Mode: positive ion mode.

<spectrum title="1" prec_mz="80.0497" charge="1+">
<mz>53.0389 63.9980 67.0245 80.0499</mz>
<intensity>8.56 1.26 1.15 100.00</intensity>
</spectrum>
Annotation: The ion is C5H6N+. May be an in-source fragment. Retention time: 2.6 min. Energy setting: 35.
Annotated peaks: 80.0499 C5H6N+ precursor; 53.0389 C4H5+ (HCN lost)

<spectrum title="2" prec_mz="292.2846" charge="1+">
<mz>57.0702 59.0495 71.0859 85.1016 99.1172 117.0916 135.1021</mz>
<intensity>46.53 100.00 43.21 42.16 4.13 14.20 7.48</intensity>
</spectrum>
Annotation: Likely formula C16H34O3 ([M+NH4]+, ion C16H38NO3+). Retention time: 2.8 min. Energy setting: 35.
Annotated peaks: 135.1021 C6H15O3+ (C10H23N lost); 117.0916 C6H13O2+ (C10H25NO lost); 99.1172 C7H15+ (C9H23NO3 lost); 85.1016 C6H13+; 71.0859 C5H11+; 59.0495 C3H7O+; 57.0702 C4H9+

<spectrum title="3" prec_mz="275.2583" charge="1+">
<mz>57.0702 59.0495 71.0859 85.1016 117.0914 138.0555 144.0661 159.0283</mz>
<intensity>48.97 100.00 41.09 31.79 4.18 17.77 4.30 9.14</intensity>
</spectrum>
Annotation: Likely formula C16H34O3 ([M+H]+, ion C16H35O3+). Retention time: 2.8 min. Energy setting: 35.
Candidates for C16H34O3 [M+H]+, with the chance of each: 0.11 1-(1-decoxypropan-2-yloxy)propan-2-ol, CCCCCCCCCCOCC(C)OCC(C)O; 0.08 CC(C)CCCC(C)CCOCC(C)OCC(C)O (in silico); 0.81 not listed
Annotated peaks: 117.0914 C6H13O2+ (C10H22O lost); 85.1016 C6H13+ (C10H22O3 lost); 71.0859 C5H11+; 59.0495 C3H7O+; 57.0702 C4H9+

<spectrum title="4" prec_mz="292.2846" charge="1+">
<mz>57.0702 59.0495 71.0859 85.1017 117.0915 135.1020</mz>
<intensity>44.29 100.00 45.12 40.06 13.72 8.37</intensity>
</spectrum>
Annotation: Likely formula C16H34O3 ([M+NH4]+, ion C16H38NO3+). Retention time: 2.9 min. Energy setting: 35.
Annotated peaks: 135.1020 C6H15O3+ (C10H23N lost); 117.0915 C6H13O2+ (C10H25NO lost); 85.1017 C6H13+; 71.0859 C5H11+; 59.0495 C3H7O+; 57.0702 C4H9+

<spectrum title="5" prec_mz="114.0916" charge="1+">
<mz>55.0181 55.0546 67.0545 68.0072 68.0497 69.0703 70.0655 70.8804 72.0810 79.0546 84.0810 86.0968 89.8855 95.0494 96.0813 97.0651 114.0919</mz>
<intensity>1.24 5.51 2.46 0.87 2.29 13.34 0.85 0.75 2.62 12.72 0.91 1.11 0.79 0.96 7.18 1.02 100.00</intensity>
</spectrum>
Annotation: The ion is C6H12NO+. Retention time: 2.8 min. Energy setting: 35.
Annotated peaks: 114.0919 C6H12NO+ precursor; 97.0651 C6H9O+ (NH3 lost); 96.0813 C6H10N+ (H2O lost); 86.0968 C5H12N+ (CO lost); 84.0810 C5H10N+ (CH2O lost); 79.0546 C6H7+ (H2O + NH3 lost); 72.0810 C4H10N+ (C2H2O lost); 70.0655 C4H8N+ (C2H4O lost); 69.0703 C5H9+ (CH3NO lost); 68.0497 C4H6N+ (C2H6O lost); 67.0545 C5H7+ (CH5NO lost); 55.0546 C4H7+ (C2H5NO lost); 55.0181 C3H3O+ (C3H9N lost)

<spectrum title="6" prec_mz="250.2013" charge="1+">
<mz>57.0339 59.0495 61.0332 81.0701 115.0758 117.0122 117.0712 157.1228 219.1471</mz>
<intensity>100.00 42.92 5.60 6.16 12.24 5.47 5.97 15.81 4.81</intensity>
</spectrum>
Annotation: Ion formula probably C12H28NO4+. Retention time: 2.9 min. Energy setting: 35.
Annotated peaks: 157.1228 C9H17O2+ (C3H11NO2 lost); 117.0712 C9H9+ (C3H19NO4 lost); 115.0758 C6H11O2+ (C6H17NO2 lost); 81.0701 C6H9+ (C6H19NO4 lost); 59.0495 C3H7O+ (C9H21NO3 lost); 57.0339 C3H5O+ (C9H23NO3 lost)

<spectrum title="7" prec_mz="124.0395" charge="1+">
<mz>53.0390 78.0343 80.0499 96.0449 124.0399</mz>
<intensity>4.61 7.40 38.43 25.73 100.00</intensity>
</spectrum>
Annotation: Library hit: nicotinic acid; C6H5NO2; [M+H]+; O=C(O)c1cccnc1. The spectrum does not separate it from Isonicotinic acid (O=C(O)c1ccncc1). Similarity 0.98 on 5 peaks. Retention time: 2.7 min. Energy setting: 35.
Annotated peaks: 124.0399 C6H6NO2+ precursor; 96.0449 C5H6NO+ (CO lost); 80.0499 C5H6N+ (CO2 lost); 78.0343 C5H4N+ (CH2O2 lost); 53.0390 C4H5+ (C2HNO2 lost)

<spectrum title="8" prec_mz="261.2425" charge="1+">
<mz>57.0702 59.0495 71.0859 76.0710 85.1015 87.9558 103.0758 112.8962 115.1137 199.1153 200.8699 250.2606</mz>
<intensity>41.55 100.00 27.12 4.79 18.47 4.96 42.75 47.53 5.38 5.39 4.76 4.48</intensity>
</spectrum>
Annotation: Likely formula C15H32O3 ([M+H]+, ion C15H33O3+). Likely class: Organooxygen compounds. Retention time: 2.7 min. Energy setting: 35.
Candidates for C15H32O3 [M+H]+, with the chance of each: 0.45 1-[2-(2-methoxyethoxy)ethoxy]decane, CCCCCCCCCCOCCOCCOC; 0.55 not listed
Annotated peaks: 103.0758 C5H11O2+ (C10H22O lost); 85.1015 C6H13+ (C9H20O3 lost); 71.0859 C5H11+ (C10H22O3 lost); 59.0495 C3H7O+; 57.0702 C4H9+

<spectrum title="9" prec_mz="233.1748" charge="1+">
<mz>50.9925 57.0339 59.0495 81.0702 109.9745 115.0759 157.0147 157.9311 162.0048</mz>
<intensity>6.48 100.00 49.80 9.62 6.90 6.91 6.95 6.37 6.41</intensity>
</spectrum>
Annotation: The ion is C12H25O4+. Retention time: 2.8 min. Energy setting: 35.
Candidates, with the chance of each: 0.05 C=CCOCC(C)OCC(C)OCC(C)O as [M+H]+; 0.05 Tetrapropylene glycol, CC(O)COC(C)COC(C)COC(C)CO as [M+H-H2O]+; 0.90 not listed
Annotated peaks: 115.0759 C6H11O2+ (C6H14O2 lost); 81.0702 C6H9+ (C6H16O4 lost); 59.0495 C3H7O+ (C9H18O3 lost); 57.0339 C3H5O+ (C9H20O3 lost)

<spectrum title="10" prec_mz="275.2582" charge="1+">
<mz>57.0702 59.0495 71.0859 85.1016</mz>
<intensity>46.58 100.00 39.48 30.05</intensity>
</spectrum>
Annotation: Likely formula C16H34O3 ([M+H]+, ion C16H35O3+). Retention time: 2.7 min. Energy setting: 35.
Candidates for C16H34O3 [M+H]+, with the chance of each: 0.11 1-(1-decoxypropan-2-yloxy)propan-2-ol, CCCCCCCCCCOCC(C)OCC(C)O; 0.08 CC(C)CCCC(C)CCOCC(C)OCC(C)O (in silico); 0.81 not listed
Annotated peaks: 85.1016 C6H13+ (C10H22O3 lost); 71.0859 C5H11+; 59.0495 C3H7O+; 57.0702 C4H9+

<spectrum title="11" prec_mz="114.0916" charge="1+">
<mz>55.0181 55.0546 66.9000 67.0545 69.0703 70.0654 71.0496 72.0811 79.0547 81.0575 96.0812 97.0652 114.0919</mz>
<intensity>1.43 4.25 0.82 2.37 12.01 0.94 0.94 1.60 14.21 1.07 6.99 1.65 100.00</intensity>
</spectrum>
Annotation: The ion is C6H12NO+. Retention time: 2.9 min. Energy setting: 35.
Annotated peaks: 114.0919 C6H12NO+ precursor; 97.0652 C6H9O+ (NH3 lost); 96.0812 C6H10N+ (H2O lost); 79.0547 C6H7+ (H2O + NH3 lost); 72.0811 C4H10N+ (C2H2O lost); 71.0496 C4H7O+ (C2H5N lost); 70.0654 C4H8N+ (C2H4O lost); 69.0703 C5H9+ (CH3NO lost); 67.0545 C5H7+ (CH5NO lost); 55.0546 C4H7+ (C2H5NO lost); 55.0181 C3H3O+ (C3H9N lost)

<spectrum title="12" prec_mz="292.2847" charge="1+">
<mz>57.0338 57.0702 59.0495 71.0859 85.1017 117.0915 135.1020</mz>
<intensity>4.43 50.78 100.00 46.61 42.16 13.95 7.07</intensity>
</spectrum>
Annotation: Likely formula C16H34O3 ([M+NH4]+, ion C16H38NO3+). Retention time: 2.7 min. Energy setting: 35.
Annotated peaks: 135.1020 C6H15O3+ (C10H23N lost); 117.0915 C6H13O2+ (C10H25NO lost); 85.1017 C6H13+; 71.0859 C5H11+; 59.0495 C3H7O+; 57.0702 C4H9+; 57.0338 C3H5O+

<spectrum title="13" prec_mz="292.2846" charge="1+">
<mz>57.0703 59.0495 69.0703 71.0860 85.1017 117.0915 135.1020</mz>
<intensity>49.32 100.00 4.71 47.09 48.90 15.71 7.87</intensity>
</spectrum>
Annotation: Likely formula C16H34O3 ([M+NH4]+, ion C16H38NO3+). Retention time: 2.7 min. Energy setting: 35.
Annotated peaks: 135.1020 C6H15O3+ (C10H23N lost); 117.0915 C6H13O2+ (C10H25NO lost); 85.1017 C6H13+; 71.0860 C5H11+; 69.0703 C5H9+; 59.0495 C3H7O+; 57.0703 C4H9+

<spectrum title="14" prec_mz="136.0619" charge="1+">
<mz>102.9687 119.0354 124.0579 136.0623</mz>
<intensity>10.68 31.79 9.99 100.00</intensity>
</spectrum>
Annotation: The ion is C5H6N5+. Retention time: 2.8 min. Energy setting: 35.
Annotated peaks: 136.0623 C5H6N5+ precursor; 119.0354 C5H3N4+ (NH3 lost)

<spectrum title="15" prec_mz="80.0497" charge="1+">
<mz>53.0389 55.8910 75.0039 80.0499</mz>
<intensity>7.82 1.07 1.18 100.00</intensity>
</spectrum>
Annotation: The ion is C5H6N+. May be an in-source fragment. Retention time: 2.9 min. Energy setting: 35.
Annotated peaks: 80.0499 C5H6N+ precursor; 53.0389 C4H5+ (HCN lost)

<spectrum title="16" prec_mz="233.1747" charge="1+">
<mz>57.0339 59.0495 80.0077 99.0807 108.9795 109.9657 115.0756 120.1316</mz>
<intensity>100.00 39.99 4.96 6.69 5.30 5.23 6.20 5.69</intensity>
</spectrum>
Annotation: Likely formula C12H24O4 ([M+H]+, ion C12H25O4+). Retention time: 2.8 min. Energy setting: 35.
Annotated peaks: 115.0756 C6H11O2+ (C6H14O2 lost); 99.0807 C6H11O+ (C6H14O3 lost); 59.0495 C3H7O+ (C9H18O3 lost); 57.0339 C3H5O+ (C9H20O3 lost)

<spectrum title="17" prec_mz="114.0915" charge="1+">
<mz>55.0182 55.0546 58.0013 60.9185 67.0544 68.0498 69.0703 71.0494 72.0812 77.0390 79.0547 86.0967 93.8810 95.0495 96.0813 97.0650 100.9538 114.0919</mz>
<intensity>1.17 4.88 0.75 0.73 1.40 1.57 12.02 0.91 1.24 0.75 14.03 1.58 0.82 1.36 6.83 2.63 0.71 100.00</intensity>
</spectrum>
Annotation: The ion is C6H12NO+. Retention time: 2.7 min. Energy setting: 35.
Annotated peaks: 114.0919 C6H12NO+ precursor; 97.0650 C6H9O+ (NH3 lost); 96.0813 C6H10N+ (H2O lost); 86.0967 C5H12N+ (CO lost); 79.0547 C6H7+ (H2O + NH3 lost); 72.0812 C4H10N+ (C2H2O lost); 71.0494 C4H7O+ (C2H5N lost); 69.0703 C5H9+ (CH3NO lost); 68.0498 C4H6N+ (C2H6O lost); 67.0544 C5H7+ (CH5NO lost); 55.0546 C4H7+ (C2H5NO lost); 55.0182 C3H3O+ (C3H9N lost)

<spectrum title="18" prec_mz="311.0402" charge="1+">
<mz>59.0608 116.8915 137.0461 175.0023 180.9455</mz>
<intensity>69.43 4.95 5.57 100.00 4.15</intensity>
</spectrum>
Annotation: The ion is C10H8KN8O2+. Another ion of the same compound would help confirm this. Retention time: 2.7 min. Energy setting: 35.
Annotated peaks: 175.0023 C5H4KN4O+ (C5H4N4O lost); 137.0461 C5H5N4O+ (C5H3KN4O lost)

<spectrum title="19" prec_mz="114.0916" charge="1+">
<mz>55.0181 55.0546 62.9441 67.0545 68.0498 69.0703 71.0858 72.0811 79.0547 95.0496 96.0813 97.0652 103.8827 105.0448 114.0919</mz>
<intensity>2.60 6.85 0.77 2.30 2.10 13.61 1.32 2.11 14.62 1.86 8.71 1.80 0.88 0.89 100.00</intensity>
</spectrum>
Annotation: The ion is C6H12NO+. Retention time: 2.8 min. Energy setting: 35.
Annotated peaks: 114.0919 C6H12NO+ precursor; 97.0652 C6H9O+ (NH3 lost); 96.0813 C6H10N+ (H2O lost); 79.0547 C6H7+ (H2O + NH3 lost); 72.0811 C4H10N+ (C2H2O lost); 71.0858 C5H11+ (HNCO lost); 69.0703 C5H9+ (CH3NO lost); 68.0498 C4H6N+ (C2H6O lost); 67.0545 C5H7+ (CH5NO lost); 55.0546 C4H7+ (C2H5NO lost); 55.0181 C3H3O+ (C3H9N lost)

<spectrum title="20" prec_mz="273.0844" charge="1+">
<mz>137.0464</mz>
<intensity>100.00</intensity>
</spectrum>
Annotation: The ion is C10H9N8O2+. Likely class: Imidazopyrimidines. Retention time: 2.7 min. Energy setting: 35.
Annotated peaks: 137.0464 C5H5N4O+ (C5H4N4O lost)

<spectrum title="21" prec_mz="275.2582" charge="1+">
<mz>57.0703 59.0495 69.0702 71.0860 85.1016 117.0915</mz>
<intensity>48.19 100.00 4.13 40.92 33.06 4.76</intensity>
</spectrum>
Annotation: Likely formula C16H34O3 ([M+H]+, ion C16H35O3+). Retention time: 2.8 min. Energy setting: 35.
Candidates for C16H34O3 [M+H]+, with the chance of each: 0.11 1-(1-decoxypropan-2-yloxy)propan-2-ol, CCCCCCCCCCOCC(C)OCC(C)O; 0.08 CC(C)CCCC(C)CCOCC(C)OCC(C)O (in silico); 0.81 not listed
Annotated peaks: 117.0915 C6H13O2+ (C10H22O lost); 85.1016 C6H13+ (C10H22O3 lost); 71.0860 C5H11+; 69.0702 C5H9+; 59.0495 C3H7O+; 57.0703 C4H9+

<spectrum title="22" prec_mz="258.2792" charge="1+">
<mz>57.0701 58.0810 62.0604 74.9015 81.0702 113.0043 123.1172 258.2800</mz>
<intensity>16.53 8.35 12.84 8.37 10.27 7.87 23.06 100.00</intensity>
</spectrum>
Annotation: The ion is C16H36NO+. Retention time: 2.7 min. Energy setting: 35.
Annotated peaks: 258.2800 C16H36NO+ precursor; 123.1172 C9H15+ (C7H21NO lost); 81.0702 C6H9+ (C10H27NO lost); 62.0604 C2H8NO+ (C14H28 lost); 57.0701 C4H9+

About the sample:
Organism: Vibrio cholerae
Acquired on: Thermo Fusion Orbitrap
This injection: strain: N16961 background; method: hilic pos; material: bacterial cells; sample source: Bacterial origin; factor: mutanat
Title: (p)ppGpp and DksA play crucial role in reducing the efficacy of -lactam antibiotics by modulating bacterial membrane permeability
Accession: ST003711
